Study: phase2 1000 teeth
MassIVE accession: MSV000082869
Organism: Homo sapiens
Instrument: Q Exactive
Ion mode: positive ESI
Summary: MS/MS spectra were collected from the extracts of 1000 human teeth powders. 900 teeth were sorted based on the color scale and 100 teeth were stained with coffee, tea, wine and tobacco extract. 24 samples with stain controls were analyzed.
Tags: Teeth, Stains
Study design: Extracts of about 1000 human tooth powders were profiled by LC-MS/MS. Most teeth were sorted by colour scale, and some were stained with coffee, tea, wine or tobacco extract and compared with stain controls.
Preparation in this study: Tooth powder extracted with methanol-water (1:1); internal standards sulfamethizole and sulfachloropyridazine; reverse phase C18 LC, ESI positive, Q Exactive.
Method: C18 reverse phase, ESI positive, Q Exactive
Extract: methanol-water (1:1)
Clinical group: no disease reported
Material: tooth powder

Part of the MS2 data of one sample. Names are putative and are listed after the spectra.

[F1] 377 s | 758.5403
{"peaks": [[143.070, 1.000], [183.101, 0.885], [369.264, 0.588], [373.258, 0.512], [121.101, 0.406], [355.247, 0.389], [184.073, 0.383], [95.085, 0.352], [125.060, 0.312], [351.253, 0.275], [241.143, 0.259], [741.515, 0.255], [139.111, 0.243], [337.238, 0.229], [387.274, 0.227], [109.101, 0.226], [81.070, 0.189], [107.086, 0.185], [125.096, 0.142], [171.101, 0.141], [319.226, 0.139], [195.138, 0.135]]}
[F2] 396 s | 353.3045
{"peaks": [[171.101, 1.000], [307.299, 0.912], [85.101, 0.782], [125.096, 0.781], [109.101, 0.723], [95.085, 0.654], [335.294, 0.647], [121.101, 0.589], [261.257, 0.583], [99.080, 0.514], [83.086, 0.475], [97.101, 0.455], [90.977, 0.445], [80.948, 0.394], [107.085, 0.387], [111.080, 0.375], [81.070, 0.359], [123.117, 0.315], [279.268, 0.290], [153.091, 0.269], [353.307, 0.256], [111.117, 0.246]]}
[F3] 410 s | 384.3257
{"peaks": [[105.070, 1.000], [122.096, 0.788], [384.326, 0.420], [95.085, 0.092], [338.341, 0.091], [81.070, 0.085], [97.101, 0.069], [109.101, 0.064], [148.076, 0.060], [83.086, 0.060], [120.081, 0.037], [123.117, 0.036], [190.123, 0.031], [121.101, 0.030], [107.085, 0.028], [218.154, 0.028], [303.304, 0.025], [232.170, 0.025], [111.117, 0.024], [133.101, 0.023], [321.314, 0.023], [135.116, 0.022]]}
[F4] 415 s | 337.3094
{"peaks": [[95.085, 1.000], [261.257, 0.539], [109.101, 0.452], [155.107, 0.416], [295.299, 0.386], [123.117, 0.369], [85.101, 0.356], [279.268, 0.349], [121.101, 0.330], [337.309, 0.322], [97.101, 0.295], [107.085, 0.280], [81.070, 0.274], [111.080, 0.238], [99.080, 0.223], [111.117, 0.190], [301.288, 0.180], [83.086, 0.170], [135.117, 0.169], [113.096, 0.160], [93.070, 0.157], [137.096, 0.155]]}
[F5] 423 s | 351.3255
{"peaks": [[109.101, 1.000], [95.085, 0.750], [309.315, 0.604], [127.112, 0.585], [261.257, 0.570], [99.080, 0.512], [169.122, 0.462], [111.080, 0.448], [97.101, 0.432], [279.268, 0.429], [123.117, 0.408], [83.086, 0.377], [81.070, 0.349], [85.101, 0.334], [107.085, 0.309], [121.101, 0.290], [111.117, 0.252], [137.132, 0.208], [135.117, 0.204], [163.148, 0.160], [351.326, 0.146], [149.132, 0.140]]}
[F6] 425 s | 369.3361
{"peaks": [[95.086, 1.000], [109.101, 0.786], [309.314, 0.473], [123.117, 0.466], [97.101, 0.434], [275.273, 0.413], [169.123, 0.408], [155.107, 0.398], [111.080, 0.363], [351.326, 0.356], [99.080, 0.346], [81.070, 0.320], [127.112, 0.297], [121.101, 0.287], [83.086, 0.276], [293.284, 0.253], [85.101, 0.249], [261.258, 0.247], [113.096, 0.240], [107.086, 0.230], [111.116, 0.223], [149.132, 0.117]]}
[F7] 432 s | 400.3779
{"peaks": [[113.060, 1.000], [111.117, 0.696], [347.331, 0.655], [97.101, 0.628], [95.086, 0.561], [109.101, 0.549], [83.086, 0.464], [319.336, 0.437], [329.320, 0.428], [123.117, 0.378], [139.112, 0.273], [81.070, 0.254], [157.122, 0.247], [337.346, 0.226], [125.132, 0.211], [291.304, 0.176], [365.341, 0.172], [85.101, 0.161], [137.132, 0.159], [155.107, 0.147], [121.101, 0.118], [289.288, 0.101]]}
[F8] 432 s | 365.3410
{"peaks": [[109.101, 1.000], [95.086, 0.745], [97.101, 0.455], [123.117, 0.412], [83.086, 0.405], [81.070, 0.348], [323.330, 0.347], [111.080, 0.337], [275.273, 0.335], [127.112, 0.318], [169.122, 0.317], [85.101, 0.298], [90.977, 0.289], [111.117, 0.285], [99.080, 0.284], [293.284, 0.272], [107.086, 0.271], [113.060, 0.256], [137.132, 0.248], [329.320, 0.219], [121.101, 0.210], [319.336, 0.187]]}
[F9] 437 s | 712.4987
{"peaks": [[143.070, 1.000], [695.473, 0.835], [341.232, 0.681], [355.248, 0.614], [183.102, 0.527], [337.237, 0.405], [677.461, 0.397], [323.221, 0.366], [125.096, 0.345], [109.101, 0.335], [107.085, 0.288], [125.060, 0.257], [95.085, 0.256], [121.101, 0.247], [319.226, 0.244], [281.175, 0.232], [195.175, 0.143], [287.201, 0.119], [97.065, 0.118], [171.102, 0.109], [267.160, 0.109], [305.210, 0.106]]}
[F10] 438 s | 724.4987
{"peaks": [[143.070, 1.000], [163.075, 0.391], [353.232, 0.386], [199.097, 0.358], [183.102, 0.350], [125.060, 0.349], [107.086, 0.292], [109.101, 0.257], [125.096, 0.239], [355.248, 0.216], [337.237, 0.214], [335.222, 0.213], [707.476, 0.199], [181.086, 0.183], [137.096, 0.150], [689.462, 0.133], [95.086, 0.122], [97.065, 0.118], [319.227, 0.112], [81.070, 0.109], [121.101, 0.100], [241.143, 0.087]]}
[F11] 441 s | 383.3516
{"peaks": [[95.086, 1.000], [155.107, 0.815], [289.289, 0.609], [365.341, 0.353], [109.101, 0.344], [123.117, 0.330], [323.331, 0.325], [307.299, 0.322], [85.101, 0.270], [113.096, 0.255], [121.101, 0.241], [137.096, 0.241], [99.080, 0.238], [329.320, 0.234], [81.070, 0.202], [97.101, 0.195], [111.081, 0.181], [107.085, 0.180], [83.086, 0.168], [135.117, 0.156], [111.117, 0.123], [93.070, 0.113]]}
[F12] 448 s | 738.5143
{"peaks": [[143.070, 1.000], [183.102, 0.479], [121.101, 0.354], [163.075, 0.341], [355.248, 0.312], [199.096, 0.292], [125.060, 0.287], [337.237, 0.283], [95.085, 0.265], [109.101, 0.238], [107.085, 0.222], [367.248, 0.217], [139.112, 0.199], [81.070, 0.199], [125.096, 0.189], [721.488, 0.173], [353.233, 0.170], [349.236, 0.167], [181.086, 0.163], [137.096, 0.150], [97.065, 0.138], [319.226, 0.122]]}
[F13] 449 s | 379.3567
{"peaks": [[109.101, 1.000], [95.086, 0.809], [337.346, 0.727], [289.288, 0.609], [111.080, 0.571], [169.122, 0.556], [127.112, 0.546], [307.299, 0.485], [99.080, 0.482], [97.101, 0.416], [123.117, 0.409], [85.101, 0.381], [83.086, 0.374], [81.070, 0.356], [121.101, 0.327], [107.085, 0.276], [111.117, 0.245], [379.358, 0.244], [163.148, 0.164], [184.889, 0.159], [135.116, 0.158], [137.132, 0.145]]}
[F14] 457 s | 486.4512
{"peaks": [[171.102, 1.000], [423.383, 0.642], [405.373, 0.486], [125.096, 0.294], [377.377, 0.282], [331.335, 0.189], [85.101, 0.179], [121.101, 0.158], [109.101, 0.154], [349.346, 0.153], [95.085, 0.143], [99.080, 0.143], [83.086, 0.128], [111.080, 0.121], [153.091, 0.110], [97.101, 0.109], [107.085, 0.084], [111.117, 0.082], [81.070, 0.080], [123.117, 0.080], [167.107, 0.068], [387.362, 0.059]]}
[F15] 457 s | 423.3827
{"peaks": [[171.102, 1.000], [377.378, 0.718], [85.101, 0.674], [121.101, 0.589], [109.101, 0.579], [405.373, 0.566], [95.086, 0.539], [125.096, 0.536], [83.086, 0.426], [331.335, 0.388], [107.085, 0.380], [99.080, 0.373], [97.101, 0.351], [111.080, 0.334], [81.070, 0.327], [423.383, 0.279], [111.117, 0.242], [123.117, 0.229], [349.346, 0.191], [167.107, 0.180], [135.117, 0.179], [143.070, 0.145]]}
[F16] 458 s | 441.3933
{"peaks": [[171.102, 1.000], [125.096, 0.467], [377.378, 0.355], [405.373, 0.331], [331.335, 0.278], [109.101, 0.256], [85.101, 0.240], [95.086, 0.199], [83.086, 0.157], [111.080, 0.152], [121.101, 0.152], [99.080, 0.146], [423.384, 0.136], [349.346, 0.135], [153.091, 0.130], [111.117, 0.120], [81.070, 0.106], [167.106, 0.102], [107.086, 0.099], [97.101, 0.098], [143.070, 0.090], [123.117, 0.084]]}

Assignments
F1 (758.5403): Precursor ion composition C41H76NO11+; no structure assigned.
Fragment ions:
- m/z 741.515 C41H73O11+ (loss of NH3)
- m/z 387.274 C21H39O6+
- m/z 373.258 C20H37O6+
- m/z 369.264 C21H37O5+
- m/z 355.247 C20H35O5+
- m/z 351.253 C21H35O4+
- m/z 337.238 C20H33O4+
- m/z 319.226 C20H31O3+
- m/z 241.143 C13H21O4+
- m/z 195.138 C12H19O2+
- m/z 184.073 C9H12O4+•
- m/z 183.101 C10H15O3+
- m/z 171.101 C9H15O3+
- m/z 143.070 C7H11O3+
- m/z 139.111 C9H15O+
- m/z 125.096 C8H13O+
- m/z 125.060 C7H9O2+
- m/z 121.101 C9H13+
- m/z 109.101 C8H13+
- m/z 107.086 C8H11+
- m/z 95.085 C7H11+
- m/z 81.070 C6H9+
F2 (353.3045): The ion is C22H41O3+.
Fragment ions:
- m/z 353.307 precursor
- m/z 335.294 C22H39O2+ (loss of H2O)
- m/z 307.299 C21H39O+ (loss of CH2O2)
- m/z 279.268 C19H35O+ (loss of C3H6O2)
- m/z 261.257 C19H33+ (loss of C3H8O3)
- m/z 171.101 C9H15O3+ (loss of C13H26)
- m/z 153.091 C9H13O2+
- m/z 125.096 C8H13O+
- m/z 123.117 C9H15+
- m/z 121.101 C9H13+
- m/z 111.117 C8H15+
- m/z 111.080 C7H11O+
- m/z 109.101 C8H13+
- m/z 107.085 C8H11+
- m/z 99.080 C6H11O+
- m/z 97.101 C7H13+
- m/z 95.085 C7H11+
- m/z 85.101 C6H13+
- m/z 83.086 C6H11+
- m/z 81.070 C6H9+
F3 (384.3257): C26H42NO+; most likely C26H41NO as [M+H]+. No structure assigned. Class: Fatty Acyls.
Fragment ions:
- m/z 384.326 precursor
- m/z 148.076 C9H10NO+
- m/z 122.096 C8H12N+
- m/z 109.101 C8H13+
- m/z 105.070 C8H9+
- m/z 97.101 C7H13+
- m/z 95.085 C7H11+
- m/z 83.086 C6H11+
- m/z 81.070 C6H9+
F4 (337.3094): The ion is C22H41O2+.
Fragment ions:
- m/z 337.309 precursor
- m/z 301.288 C22H37+ (loss of 2 H2O)
- m/z 295.299 C20H39O+ (loss of C2H2O)
- m/z 279.268 C19H35O+ (loss of C3H6O)
- m/z 261.257 C19H33+ (loss of C3H8O2)
- m/z 155.107 C9H15O2+ (loss of C13H26)
- m/z 137.096 C9H13O+
- m/z 135.117 C10H15+
- m/z 123.117 C9H15+
- m/z 121.101 C9H13+
- m/z 113.096 C7H13O+
- m/z 111.117 C8H15+
- m/z 111.080 C7H11O+
- m/z 109.101 C8H13+
- m/z 107.085 C8H11+
- m/z 99.080 C6H11O+
- m/z 97.101 C7H13+
- m/z 95.085 C7H11+
- m/z 93.070 C7H9+
- m/z 85.101 C6H13+
- m/z 83.086 C6H11+
- m/z 81.070 C6H9+
F5 (351.3255): The ion is C23H43O2+. (p = 0.98).
Fragment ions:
- m/z 351.326 precursor
- m/z 309.315 C21H41O+ (loss of C2H2O)
- m/z 279.268 C19H35O+ (loss of C4H8O)
- m/z 261.257 C19H33+ (loss of C4H10O2)
- m/z 169.122 C10H17O2+ (loss of C13H26)
- m/z 163.148 C12H19+ (loss of C11H24O2)
- m/z 149.132 C11H17+
- m/z 137.132 C10H17+
- m/z 135.117 C10H15+
- m/z 127.112 C8H15O+
- m/z 123.117 C9H15+
- m/z 121.101 C9H13+
- m/z 111.117 C8H15+
- m/z 111.080 C7H11O+
- m/z 109.101 C8H13+
- m/z 107.085 C8H11+
- m/z 99.080 C6H11O+
- m/z 97.101 C7H13+
- m/z 95.085 C7H11+
- m/z 85.101 C6H13+
- m/z 83.086 C6H11+
- m/z 81.070 C6H9+
F6 (369.3361): Ion formula probably C23H45O3+.
Fragment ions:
- m/z 351.326 C23H43O2+ (loss of H2O)
- m/z 309.314 C21H41O+ (loss of C2H4O2)
- m/z 293.284 C20H37O+ (loss of C3H8O2)
- m/z 275.273 C20H35+ (loss of C3H10O3)
- m/z 169.123 C10H17O2+
- m/z 155.107 C9H15O2+
- m/z 149.132 C11H17+
- m/z 127.112 C8H15O+
- m/z 123.117 C9H15+
- m/z 121.101 C9H13+
- m/z 113.096 C7H13O+
- m/z 111.116 C8H15+
- m/z 111.080 C7H11O+
- m/z 109.101 C8H13+
- m/z 107.086 C8H11+
- m/z 99.080 C6H11O+
- m/z 97.101 C7H13+
- m/z 95.086 C7H11+
- m/z 85.101 C6H13+
- m/z 83.086 C6H11+
- m/z 81.070 C6H9+
F7 (400.3779): C24H50NO3+; most likely C24H46O3 as [M+NH4]+. No structure assigned. (p = 0.98).
Fragment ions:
- m/z 365.341 C24H45O2+ (loss of H2O + NH3)
- m/z 347.331 C24H43O+ (loss of 2 H2O + NH3)
- m/z 337.346 C23H45O+ (loss of CH5NO2)
- m/z 329.320 C24H41+ (loss of H9NO3)
- m/z 319.336 C23H43+ (loss of CH7NO3)
- m/z 291.304 C21H39+ (loss of C3H11NO3)
- m/z 289.288 C21H37+ (loss of C3H13NO3)
- m/z 157.122 C9H17O2+
- m/z 155.107 C9H15O2+
- m/z 139.112 C9H15O+
- m/z 137.132 C10H17+
- m/z 125.132 C9H17+
- m/z 123.117 C9H15+
- m/z 121.101 C9H13+
- m/z 113.060 C6H9O2+
- m/z 111.117 C8H15+
- m/z 109.101 C8H13+
- m/z 97.101 C7H13+
- m/z 95.086 C7H11+
- m/z 85.101 C6H13+
- m/z 83.086 C6H11+
- m/z 81.070 C6H9+
Chance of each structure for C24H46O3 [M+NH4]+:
- CC(C)CCCC(C)CCCC(C)CCCC1CCC(C(C)C(=O)O)OC1 0.37
- other 0.63
F8 (365.3410): The ion is C24H45O2+. (p = 1.00).
Fragment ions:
- m/z 329.320 C24H41+ (loss of 2 H2O)
- m/z 323.330 C22H43O+ (loss of C2H2O)
- m/z 319.336 C23H43+ (loss of CH2O2)
- m/z 293.284 C20H37O+ (loss of C4H8O)
- m/z 275.273 C20H35+ (loss of C4H10O2)
- m/z 169.122 C10H17O2+ (loss of C14H28)
- m/z 137.132 C10H17+
- m/z 127.112 C8H15O+
- m/z 123.117 C9H15+
- m/z 121.101 C9H13+
- m/z 113.060 C6H9O2+
- m/z 111.117 C8H15+
- m/z 111.080 C7H11O+
- m/z 109.101 C8H13+
- m/z 107.086 C8H11+
- m/z 99.080 C6H11O+
- m/z 97.101 C7H13+
- m/z 95.086 C7H11+
- m/z 85.101 C6H13+
- m/z 83.086 C6H11+
- m/z 81.070 C6H9+
F9 (712.4987): C39H70NO10+; most likely C39H66O10 as [M+NH4]+. No structure assigned.
Fragment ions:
- m/z 695.473 C39H67O10+ (loss of NH3)
- m/z 677.461 C39H65O9+ (loss of H2O + NH3)
- m/z 355.248 C20H35O5+
- m/z 341.232 C19H33O5+
- m/z 337.237 C20H33O4+
- m/z 323.221 C19H31O4+
- m/z 319.226 C20H31O3+
- m/z 305.210 C19H29O3+
- m/z 287.201 C19H27O2+
- m/z 281.175 C16H25O4+
- m/z 267.160 C15H23O4+
- m/z 195.175 C13H23O+
- m/z 183.102 C10H15O3+
- m/z 171.102 C9H15O3+
- m/z 143.070 C7H11O3+
- m/z 125.096 C8H13O+
- m/z 125.060 C7H9O2+
- m/z 121.101 C9H13+
- m/z 109.101 C8H13+
- m/z 107.085 C8H11+
- m/z 97.065 C6H9O+
- m/z 95.085 C7H11+
F10 (724.4987): C40H70NO10+; most likely C40H66O10 as [M+NH4]+. No structure assigned. (p = 0.99).
Fragment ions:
- m/z 689.462 C40H65O9+ (loss of H2O + NH3)
- m/z 355.248 C20H35O5+
- m/z 353.232 C20H33O5+
- m/z 337.237 C20H33O4+
- m/z 335.222 C20H31O4+
- m/z 319.227 C20H31O3+
- m/z 241.143 C13H21O4+
- m/z 199.097 C10H15O4+
- m/z 183.102 C10H15O3+
- m/z 181.086 C10H13O3+
- m/z 163.075 C10H11O2+
- m/z 143.070 C7H11O3+
- m/z 137.096 C9H13O+
- m/z 125.096 C8H13O+
- m/z 125.060 C7H9O2+
- m/z 121.101 C9H13+
- m/z 109.101 C8H13+
- m/z 107.086 C8H11+
- m/z 97.065 C6H9O+
- m/z 95.086 C7H11+
- m/z 81.070 C6H9+
F11 (383.3516): C24H47O3+; most likely C24H46O3 as [M+H]+. No structure assigned. (p = 0.78).
Fragment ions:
- m/z 365.341 C24H45O2+ (loss of H2O)
- m/z 329.320 C24H41+ (loss of 3 H2O)
- m/z 323.331 C22H43O+ (loss of C2H4O2)
- m/z 307.299 C21H39O+ (loss of C3H8O2)
- m/z 289.289 C21H37+ (loss of C3H10O3)
- m/z 155.107 C9H15O2+
- m/z 137.096 C9H13O+
- m/z 135.117 C10H15+
- m/z 123.117 C9H15+
- m/z 121.101 C9H13+
- m/z 113.096 C7H13O+
- m/z 111.117 C8H15+
- m/z 111.081 C7H11O+
- m/z 109.101 C8H13+
- m/z 107.085 C8H11+
- m/z 99.080 C6H11O+
- m/z 97.101 C7H13+
- m/z 95.086 C7H11+
- m/z 93.070 C7H9+
- m/z 85.101 C6H13+
- m/z 83.086 C6H11+
- m/z 81.070 C6H9+
F12 (738.5143): The ion is C41H72NO10+. (p = 0.93).
Fragment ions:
- m/z 721.488 C41H69O10+ (loss of NH3)
- m/z 367.248 C21H35O5+
- m/z 355.248 C20H35O5+
- m/z 353.233 C20H33O5+
- m/z 349.236 C21H33O4+
- m/z 337.237 C20H33O4+
- m/z 319.226 C20H31O3+
- m/z 199.096 C10H15O4+
- m/z 183.102 C10H15O3+
- m/z 181.086 C10H13O3+
- m/z 163.075 C10H11O2+
- m/z 143.070 C7H11O3+
- m/z 139.112 C9H15O+
- m/z 137.096 C9H13O+
- m/z 125.096 C8H13O+
- m/z 125.060 C7H9O2+
- m/z 121.101 C9H13+
- m/z 109.101 C8H13+
- m/z 107.085 C8H11+
- m/z 97.065 C6H9O+
- m/z 95.085 C7H11+
- m/z 81.070 C6H9+
F13 (379.3567): The ion is C25H47O2+.
Fragment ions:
- m/z 379.358 precursor
- m/z 337.346 C23H45O+ (loss of C2H2O)
- m/z 307.299 C21H39O+ (loss of C4H8O)
- m/z 289.288 C21H37+ (loss of C4H10O2)
- m/z 169.122 C10H17O2+
- m/z 163.148 C12H19+
- m/z 137.132 C10H17+
- m/z 135.116 C10H15+
- m/z 127.112 C8H15O+
- m/z 123.117 C9H15+
- m/z 121.101 C9H13+
- m/z 111.117 C8H15+
- m/z 111.080 C7H11O+
- m/z 109.101 C8H13+
- m/z 107.085 C8H11+
- m/z 99.080 C6H11O+
- m/z 97.101 C7H13+
- m/z 95.086 C7H11+
- m/z 85.101 C6H13+
- m/z 83.086 C6H11+
- m/z 81.070 C6H9+
F14 (486.4512): C29H60NO4+; most likely C29H56O4 as [M+NH4]+. No structure assigned. Class: Fatty Acyls.
Fragment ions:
- m/z 423.383 C27H51O3+ (loss of C2H9NO)
- m/z 405.373 C27H49O2+ (loss of C2H11NO2)
- m/z 387.362 C27H47O+ (loss of C2H13NO3)
- m/z 377.377 C26H49O+ (loss of C3H11NO3)
- m/z 171.102 C9H15O3+
- m/z 167.107 C10H15O2+
- m/z 153.091 C9H13O2+
- m/z 125.096 C8H13O+
- m/z 123.117 C9H15+
- m/z 121.101 C9H13+
- m/z 111.117 C8H15+
- m/z 111.080 C7H11O+
- m/z 109.101 C8H13+
- m/z 107.085 C8H11+
- m/z 99.080 C6H11O+
- m/z 97.101 C7H13+
- m/z 95.085 C7H11+
- m/z 85.101 C6H13+
- m/z 83.086 C6H11+
- m/z 81.070 C6H9+
F15 (423.3827): The ion is C27H51O3+. (p = 0.93).
Fragment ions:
- m/z 423.383 precursor
- m/z 405.373 C27H49O2+ (loss of H2O)
- m/z 377.378 C26H49O+ (loss of CH2O2)
- m/z 349.346 C24H45O+ (loss of C3H6O2)
- m/z 331.335 C24H43+ (loss of C3H8O3)
- m/z 171.102 C9H15O3+
- m/z 167.107 C10H15O2+
- m/z 143.070 C7H11O3+
- m/z 135.117 C10H15+
- m/z 125.096 C8H13O+
- m/z 123.117 C9H15+
- m/z 121.101 C9H13+
- m/z 111.117 C8H15+
- m/z 111.080 C7H11O+
- m/z 109.101 C8H13+
- m/z 107.085 C8H11+
- m/z 99.080 C6H11O+
- m/z 97.101 C7H13+
- m/z 95.086 C7H11+
- m/z 85.101 C6H13+
- m/z 83.086 C6H11+
- m/z 81.070 C6H9+
F16 (441.3933): C27H53O4+; most likely C27H52O4 as [M+H]+. No structure assigned. (p = 0.95).
Fragment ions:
- m/z 423.384 C27H51O3+ (loss of H2O)
- m/z 405.373 C27H49O2+ (loss of 2 H2O)
- m/z 377.378 C26H49O+ (loss of CH2O2 + H2O)
- m/z 349.346 C24H45O+ (loss of C3H8O3)
- m/z 331.335 C24H43+ (loss of C3H10O4)
- m/z 171.102 C9H15O3+
- m/z 167.106 C10H15O2+
- m/z 153.091 C9H13O2+
- m/z 143.070 C7H11O3+
- m/z 125.096 C8H13O+
- m/z 123.117 C9H15+
- m/z 121.101 C9H13+
- m/z 111.117 C8H15+
- m/z 111.080 C7H11O+
- m/z 109.101 C8H13+
- m/z 107.086 C8H11+
- m/z 99.080 C6H11O+
- m/z 97.101 C7H13+
- m/z 95.086 C7H11+
- m/z 85.101 C6H13+
- m/z 83.086 C6H11+
- m/z 81.070 C6H9+
